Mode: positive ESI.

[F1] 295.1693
295.1691	100	precursor
225.0910	37	C15H13O2+ (loss of C5H10)
55.0549	14	C4H7+
197.0961	10	C14H13O+ (loss of C6H10O)
269.1536	9	C18H21O2+ (loss of C2H2)
226.0949	8
83.0861	7	C6H11+
277.2162	5
211.1118	5	C15H15O+ (loss of C5H8O)
81.0704	5	C6H9+
95.0860	4	C7H11+
213.0908	4	C14H13O2+ (loss of C6H10)
67.0549	4	C5H7+
69.0705	4	C5H9+
71.0862	4	C5H11+
183.0806	4	C13H11O+
151.1118	3	C10H15O+
93.0704	3	C7H9+
109.1015	3	C8H13+
133.1013	3
199.1122	3	C14H15O+ (loss of C6H8O)
183.1169	3	C14H15+
225.1268	3	C16H17O+ (loss of C4H6O)
255.1748	3
169.1012	3	C13H13+
99.0808	3	C6H11O+
209.0965	3	C15H13O+ (loss of C5H10O)
107.0860	2	C8H11+
198.1012	2
121.1013	2
243.1011	2
227.1053	2
79.0548	2	C6H7+
270.1564	2
201.0912	2	C13H13O2+ (loss of C7H10)
212.0832	2
Interpretation: Composition C20H23O2+; not identified further. Estimated probability 0.99. tR 523 s.

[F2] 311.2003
251.1792	100	C19H23+ (loss of C2H4O2)
295.1690	55	C20H23O2+ (loss of CH4)
195.1167	29	C15H15+
236.1558	25	C18H20+•
145.1012	24
252.1825	23
311.2001	18	precursor
157.1012	17	C12H13+
209.1324	13	C16H17+
171.1169	10	C13H15+
296.1726	10
181.1012	9	C14H13+
95.0859	7	C7H11+
169.1012	7	C13H13+
183.1168	7	C14H15+
225.0910	7	C15H13O2+ (loss of C6H14)
237.1599	6
196.1204	5
107.0858	5	C8H11+
131.0854	5
81.0705	5	C6H9+
223.1476	5	C17H19+ (loss of C4H8O2)
Interpretation: Composition C21H27O2+; not identified further. Estimated probability 1.00. tR 525 s.
Possible structures (probability): Methyl 7,15-dihydroxydehydroabietate, COC(=O)C1(C)CCCC2(C)c3ccc(C(C)(C)O)cc3C(O)CC12 as [M+H-2H2O]+: 0.10; COC(=O)C1(C)CCCC2(C)C1=CC(O)c1cc(C(C)C)ccc12 as [M+H-H2O]+: 0.10; none of these: 0.80

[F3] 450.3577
74.0970	100
243.2106	36	C18H27+
57.0706	11	C4H9+
244.2139	8
107.0858	4	C8H11+
133.1012	4
75.1004	4
109.1012	4	C8H13+
Interpretation: Composition C27H48NO4+; not identified further. Estimated probability 0.94. tR 527 s.

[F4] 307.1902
97.0652	100	C6H9O+
289.1798	63	C18H25O3+ (loss of H2O)
55.0186	51	C3H3O+
165.0911	49	C10H13O2+
119.0857	36	C9H11+
123.0443	31	C7H7O2+
139.0754	31	C8H11O2+
137.0961	31	C9H13O+
149.0961	30	C10H13O+
67.0548	30	C5H7+
93.0703	28	C7H9+
91.0547	28	C7H7+
95.0860	27	C7H11+
81.0705	25	C6H9+
121.1014	23
131.0858	20
69.0705	19	C5H9+
177.0910	17	C11H13O2+
109.1016	17	C8H13+
79.0548	17	C6H7+
191.1066	16	C12H15O2+
261.1851	16	C17H25O2+ (loss of CH2O2)
107.0859	15	C8H11+
121.0650	14	C8H9O+
123.0807	14	C8H11O+
290.1823	13
271.1694	13	C18H23O2+ (loss of 2 H2O)
79.0185	12	C5H3O+
105.0703	12	C8H9+
109.0286	11	C6H5O2+
133.1013	10
107.0496	10	C7H7O+
97.0289	10	C5H5O2+
55.0550	9	C4H7+
153.0913	9	C9H13O2+
95.0496	9	C6H7O+
Interpretation: Composition C18H27O4+; not identified further. Estimated probability 0.99. tR 528 s.

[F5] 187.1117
187.1117	100	precursor
117.0701	37	C9H9+ (loss of C4H6O)
145.0648	20	C10H9O+ (loss of C3H6)
159.1169	15
172.0882	8	C12H12O+•
118.0735	4
131.0857	3
145.1010	2
146.0681	2
160.1203	2
115.0544	2	C9H7+ (loss of C4H8O)
144.0935	2
Interpretation: Composition C13H15O+; not identified further. Estimated probability 1.00. tR 528 s.

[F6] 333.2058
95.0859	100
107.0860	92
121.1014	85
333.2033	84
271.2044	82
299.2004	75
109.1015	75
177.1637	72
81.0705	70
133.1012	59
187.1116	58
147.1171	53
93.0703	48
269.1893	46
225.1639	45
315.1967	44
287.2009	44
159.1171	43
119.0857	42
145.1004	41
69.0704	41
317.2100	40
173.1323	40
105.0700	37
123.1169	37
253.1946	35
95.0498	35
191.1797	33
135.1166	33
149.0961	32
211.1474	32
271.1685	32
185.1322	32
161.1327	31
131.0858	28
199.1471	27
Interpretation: Unknown. tR 528 s.

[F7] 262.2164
203.1793	100	C15H23+ (loss of C2H5NO)
95.0859	24	C7H11+
204.1828	19
109.1015	18	C8H13+
147.1168	16
121.1013	15
107.0858	14	C8H11+
262.2167	12	precursor
81.0704	11	C6H9+
161.1325	10	C12H17+
60.0451	9	C2H6NO+
93.0703	9	C7H9+
133.1012	8
67.0549	6	C5H7+
119.0856	6	C9H11+
105.0701	5	C8H9+
123.1170	5
220.2057	5	C15H26N+ (loss of C2H2O)
175.1479	4	C13H19+ (loss of C4H9NO)
Interpretation: Composition C17H28NO+; not identified further. Estimated probability 0.99. tR 529 s.

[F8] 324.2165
121.0650	100	C8H9O+
97.0652	70	C6H9O+
79.0184	68	C5H3O+
55.0186	61	C3H3O+
95.0859	57	C7H11+
121.1015	56
93.0705	54	C7H9+
81.0704	52	C6H9+
91.0548	50	C7H7+
131.0854	45
67.0549	43	C5H7+
69.0705	42	C5H9+
119.0859	41	C9H11+
149.0962	38	C10H13O+
107.0860	38	C8H11+
107.0493	31	C7H7O+
109.1015	30	C8H13+
137.0961	30	C9H13O+
159.0807	30	C11H11O+
79.0549	29	C6H7+
60.0451	29
133.1010	28
105.0702	25	C8H9+
83.0862	24	C6H11+
165.0910	23	C10H13O2+
55.0549	19	C4H7+
139.0752	19	C8H11O2+
173.0960	18	C12H13O+
145.1009	18
147.1170	17
267.1381	16
95.0496	16	C6H7O+
267.1734	16
143.0854	16	C11H11+
167.1066	15	C10H15O2+
298.1851	14
Interpretation: Composition C18H30NO4+; not identified further. Estimated probability 1.00. tR 529 s.

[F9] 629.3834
315.1951	100	C20H27O3+
187.1116	85	C13H15O+
316.1987	22
188.1150	13
269.1899	8	C19H25O+
199.1116	6	C14H15O+
227.1427	6	C16H19O+
317.2037	5
Interpretation: Composition C40H53O6+; not identified further. Class: Prenol lipids. Estimated probability 0.96. tR 529 s.

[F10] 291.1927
291.1930	100	precursor
95.0859	14	C7H11+
81.0704	13	C6H9+
107.0857	12	C8H11+
93.0703	12	C7H9+
121.1015	10
109.1015	10	C8H13+
276.0963	10
67.0548	9	C5H7+
69.0706	8	C5H9+
119.0856	8	C9H11+
133.1013	8
83.0859	7	C6H11+
105.0702	7	C8H9+
135.1166	7
149.0960	6	C10H13O+
151.1117	6	C10H15O+
123.1167	6
145.1008	6
55.0550	5	C4H7+
79.0547	5	C6H7+
85.0652	5	C5H9O+
71.0498	5	C4H7O+
95.0493	5	C6H7O+
159.1167	5
149.1325	5	C11H17+
147.1166	5
91.0545	4	C7H7+
74.0968	4
123.0805	4	C8H11O+
131.0855	4
107.0493	4	C7H7O+
173.1325	4
97.1015	4	C7H13+
163.1114	4	C11H15O+
109.0647	4	C7H9O+
Interpretation: Composition C16H28NaO3+; not identified further. This ion alone may not settle the call. Estimated probability 0.94. tR 530 s.

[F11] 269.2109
95.0859	100	C7H11+
97.0651	97	C6H9O+
81.0704	91	C6H9+
109.1014	78	C8H13+
67.0548	74	C5H7+
213.1275	66
69.0705	56	C5H9+
147.0803	52	C10H11O+
227.1427	45
171.0805	44
121.1013	44
55.0185	41	C3H3O+
107.0858	41	C8H11+
187.1117	39
199.1117	37
57.0705	35	C4H9+
93.0703	35	C7H9+
159.1169	34
85.0653	33	C5H9O+
133.1012	32
147.1166	32
145.1011	31
149.0962	31
185.1325	29	C14H17+ (loss of C2H12O3)
135.1167	28
123.1169	26
119.0856	26	C9H11+
131.0854	23
173.1323	23
157.1010	21
79.0548	20	C6H7+
171.1164	20	C13H15+ (loss of C3H14O3)
83.0861	20	C6H11+
149.1322	20	C11H17+
55.0549	19	C4H7+
251.2026	18
Interpretation: Composition C16H29O3+; not identified further. Estimated probability 0.96. tR 530 s.

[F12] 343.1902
203.1066	100	C13H15O2+
241.1223	74	C16H17O2+
283.1693	74	C19H23O2+ (loss of C2H4O2)
285.1848	53	C19H25O2+ (loss of C2H2O2)
95.0860	48	C7H11+
267.1747	44	C19H23O+ (loss of C2H4O3)
81.0705	39	C6H9+
163.0755	34	C10H11O2+
107.0858	32	C8H11+
74.0970	31
109.1016	31	C8H13+
121.1014	31
123.1169	29
133.1012	25
119.0855	24	C9H11+
93.0703	22	C7H9+
69.0705	22	C5H9+
60.0451	21
215.1070	21	C14H15O2+
175.1111	21	C12H15O+
135.1170	20
105.0701	20	C8H9+
284.1735	20
147.1168	20
287.2360	19
145.1012	19
149.0964	19	C10H13O+
135.0803	18	C9H11O+
159.1167	18
285.2217	18
242.1254	16
191.1794	15	C14H23+
189.0911	15	C12H13O2+
173.1320	15
265.1602	15
257.1908	14	C18H25O+ (loss of C3H2O3)
Interpretation: Composition C21H27O4+; not identified further. Estimated probability 0.98. tR 532 s.
Possible structures (probability): COC(=O)C1(C)CCCC2(C)C3=C(C=C4OC(=O)C=C4CC3)CCC12 as [M+H]+: 0.07; COC(=O)C1(C)CCCC2(C)c3ccc(C(C)(C)OO)cc3C(=O)CC12 as [M+H-H2O]+: 0.05; none of these: 0.88

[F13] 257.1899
257.1899	100	precursor
147.1167	21
109.1016	15	C8H13+
95.0859	15	C7H11+
211.1479	14	C16H19+ (loss of C2H6O)
173.1325	14
69.0704	13	C5H9+
159.1170	13
81.0705	12	C6H9+
131.0857	12
133.1016	12
147.0806	12	C10H11O+
215.1429	12	C15H19O+ (loss of C3H6)
107.0858	11	C8H11+
199.1483	11	C15H19+ (loss of C3H6O)
218.0682	10
183.1172	10	C14H15+ (loss of C4H10O)
197.1326	10	C15H17+ (loss of C3H8O)
119.0859	10	C9H11+
105.0703	10	C8H9+
157.1016	10	C12H13+
171.1168	10	C13H15+ (loss of C5H10O)
145.1015	9
155.0850	9	C12H11+
213.1637	9	C16H21+ (loss of C2H4O)
133.0653	8	C9H9O+
93.0702	8	C7H9+
187.1477	8	C14H19+ (loss of C4H6O)
173.0961	7	C12H13O+ (loss of C6H12)
143.0856	7	C11H11+
55.0548	7	C4H7+
201.1272	7	C14H17O+ (loss of C4H8)
175.1114	6	C12H15O+ (loss of C6H10)
123.1167	6
201.1640	6	C15H21+ (loss of C3H4O)
117.0701	6	C9H9+
Interpretation: Composition C18H25O+; not identified further. Estimated probability 1.00. tR 533 s.

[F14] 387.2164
187.1118	100	C13H15O+
74.0971	37
271.2056	19	C19H27O+
188.1151	15
109.1015	7	C8H13+
299.2006	7	C20H27O2+ (loss of C3H4O3)
159.0805	5	C11H11O+
173.0962	5	C12H13O+
Interpretation: C23H31O5+; most likely C23H30O5 as [M+H]+. No structure assigned. Class: Prenol lipids. Estimated probability 0.95. tR 535 s.

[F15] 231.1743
123.0806	100	C8H11O+
231.1743	78	precursor
121.1014	59
95.0859	41	C7H11+
109.0651	38	C7H9O+
93.0704	32	C7H9+
107.0859	27	C8H11+
81.0704	26	C6H9+
109.1015	25	C8H13+
147.1167	21
133.1012	21
121.0648	20	C8H9O+
213.1633	20	C16H21+ (loss of H2O)
119.0859	19	C9H11+
173.1327	18
145.1012	17
73.0291	17
161.1324	17	C12H17+ (loss of C4H6O)
131.0856	16
135.0806	16	C9H11O+ (loss of C7H12)
105.0700	15	C8H9+
157.1012	15	C12H13+ (loss of C4H10O)
159.1168	14
67.0549	13	C5H7+
79.0548	12	C6H7+
149.0962	12	C10H13O+ (loss of C6H10)
97.0651	12	C6H9O+
135.1167	12
187.1482	12	C14H19+ (loss of C2H4O)
217.9345	11
171.1164	11	C13H15+ (loss of C3H8O)
69.0707	11	C5H9+
175.1119	10	C12H15O+ (loss of C4H8)
143.0854	10	C11H11+ (loss of C5H12O)
215.1795	10
91.0547	9	C7H7+
Interpretation: Composition C16H23O+; not identified further. Estimated probability 1.00. tR 535 s.

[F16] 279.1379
279.1378	100	precursor
264.1143	14	C18H16O2+•
81.0704	9	C6H9+
95.0860	8	C7H11+
67.0549	8	C5H7+
109.1015	3	C8H13+
265.1178	2
253.1950	2
69.0705	2	C5H9+
123.1170	2
197.1325	2	C15H17+ (loss of C4H2O2)
107.0859	1	C8H11+
93.0704	1	C7H9+
55.0549	1	C4H7+
83.0861	1	C6H11+
263.1062	1	C18H15O2+ (loss of CH4)
159.1170	1
211.1481	1
155.0856	1	C12H11+
109.0651	1	C7H9O+
121.1012	1
57.0707	1	C4H9+
137.1329	1
133.1015	1
135.1174	1
79.0550	1	C6H7+
173.1324	1
183.1163	1	C14H15+ (loss of C5H4O2)
97.1015	1	C7H13+
235.0750	1	C16H11O2+ (loss of C3H8)
221.1324	1	C17H17+ (loss of C2H2O2)
261.1274	1	C19H17O+ (loss of H2O)
119.0859	1	C9H11+
131.0857	1
149.1328	1
185.1324	1
Interpretation: Composition C19H19O2+; not identified further. Estimated probability 0.99. tR 536 s.

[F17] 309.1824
309.1823	100	precursor
253.1951	24
191.1795	11	C14H23+
95.0861	8	C7H11+
81.0704	7	C6H9+
211.1488	6	C16H19+ (loss of C3H7NaO2)
268.2281	6
109.1013	5	C8H13+
155.0858	5	C12H11+
69.0704	4	C5H9+
93.0703	4	C7H9+
271.1674	4	C16H24NaO2+ (loss of C3H2)
159.1168	4
145.1012	4
197.1329	4	C15H17+
121.1013	4
251.1778	4
135.1167	4
107.0858	4	C8H11+
67.0550	3	C5H7+
209.1342	3
236.1558	3	C18H20+•
74.0969	3
169.1009	3	C13H13+
133.1010	3
55.0549	3	C4H7+
195.1165	3	C15H15+
59.0497	2	C3H7O+
83.0858	2	C6H11+
143.0854	2	C11H11+
173.1326	2
250.2159	2
265.1583	2
119.0854	2	C9H11+
171.1168	2	C13H15+
57.0704	2	C4H9+
Interpretation: Composition C19H26NaO2+; not identified further. This ion alone may not settle the call. Estimated probability 0.98. tR 536 s.

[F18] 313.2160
253.1948	100	C19H25+ (loss of C2H4O2)
211.1480	26	C16H19+
254.1982	24
159.1168	17
187.1117	17	C13H15O+
155.0854	15	C12H11+
173.1325	10
197.1324	10	C15H17+
95.0859	6	C7H11+
183.1168	6	C14H15+
169.1011	6	C13H13+
212.1515	5
313.2151	4	precursor
Interpretation: Composition C21H29O2+; not identified further. Estimated probability 1.00. tR 536 s.
Possible structures (probability): COC(=O)C1(C)CCCC2(C)c3ccc(C(C)C)cc3C(O)CC12 as [M+H-H2O]+: 0.15; COC1CC2C(C)(C(=O)O)CCCC2(C)c2ccc(C(C)C)cc21 as [M+H-H2O]+: 0.04; COC(=O)C12CCCC(C)(C)C1C=Cc1cc(C(C)C)ccc12 as [M+H]+: 0.04; none of these: 0.77

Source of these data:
Source given for the study: environmental samples
MS platform: Q Exactive HF
Preparation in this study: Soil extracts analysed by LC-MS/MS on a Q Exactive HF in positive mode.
Material: forest soil
Setting: forest
Method: positive mode LC-MS/MS, Q Exactive HF
Data set: Tuebingen Forest Soil Meta-Metabolome
Accession: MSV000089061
